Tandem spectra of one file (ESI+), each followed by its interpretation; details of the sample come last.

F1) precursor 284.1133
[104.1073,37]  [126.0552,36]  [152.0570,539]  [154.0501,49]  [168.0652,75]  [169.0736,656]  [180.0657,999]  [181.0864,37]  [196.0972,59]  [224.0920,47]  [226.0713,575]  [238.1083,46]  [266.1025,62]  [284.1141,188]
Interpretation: Composition C13H18NO6+; not identified further. Likely class: Carboxylic acids and derivatives. Retention 0.5 min.
Annotated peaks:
m/z 154.0501 C7H8NO3+
m/z 168.0652 C8H10NO3+
m/z 169.0736 C8H11NO3+•
m/z 180.0657 C9H10NO3+
m/z 196.0972 C10H14NO3+ (loss of C3H4O3)
m/z 224.0920 C11H14NO4+ (loss of C2H4O2)
m/z 226.0713 C10H12NO5+ (loss of C3H6O)
m/z 238.1083 C12H16NO4+ (loss of CH2O2)
m/z 266.1025 C13H16NO5+ (loss of H2O)
m/z 284.1141 precursor

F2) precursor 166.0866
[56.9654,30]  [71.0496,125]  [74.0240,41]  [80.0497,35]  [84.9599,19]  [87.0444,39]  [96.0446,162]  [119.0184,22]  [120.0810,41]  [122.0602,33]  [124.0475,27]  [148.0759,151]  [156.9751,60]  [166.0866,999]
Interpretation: Composition C9H12NO2+; not identified further. Retention 0.3 min.
Annotated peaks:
m/z 71.0496 C4H7O+ (loss of C5H5NO)
m/z 74.0240 C2H4NO2+ (loss of C7H8)
m/z 80.0497 C5H6N+ (loss of C4H6O2)
m/z 87.0444 C4H7O2+ (loss of C5H5N)
m/z 96.0446 C5H6NO+ (loss of C4H6O)
m/z 120.0810 C8H10N+ (loss of CH2O2)
m/z 122.0602 C7H8NO+ (loss of C2H4O)
m/z 148.0759 C9H10NO+ (loss of H2O)
m/z 166.0866 precursor

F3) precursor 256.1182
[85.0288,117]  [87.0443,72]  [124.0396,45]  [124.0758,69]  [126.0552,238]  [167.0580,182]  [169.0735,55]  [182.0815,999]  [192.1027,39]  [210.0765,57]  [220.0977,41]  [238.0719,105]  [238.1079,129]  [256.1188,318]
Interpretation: Composition C12H18NO5+; not identified further. Retention 0.5 min.
Annotated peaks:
m/z 85.0288 C4H5O2+
m/z 87.0443 C4H7O2+
m/z 124.0396 C6H6NO2+
m/z 124.0758 C7H10NO+
m/z 126.0552 C6H8NO2+
m/z 167.0580 C8H9NO3+•
m/z 182.0815 C9H12NO3+ (loss of C3H6O2)
m/z 210.0765 C10H12NO4+ (loss of C2H6O)
m/z 220.0977 C12H14NO3+ (loss of 2 H2O)
m/z 238.1079 C12H16NO4+ (loss of H2O)
m/z 256.1188 precursor

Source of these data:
Organism or sample type: Homo sapiens
Acquired on: Q Exactive
Run details: clinical group: Staphylococcus aureus device infection; time: day 10; method: C18 reverse phase, positive ESI, Q Exactive; treatment: bacteriophage therapy with antibiotics; extract: methanol-water (4:1); material: saliva swab
Title: Bacteriophage
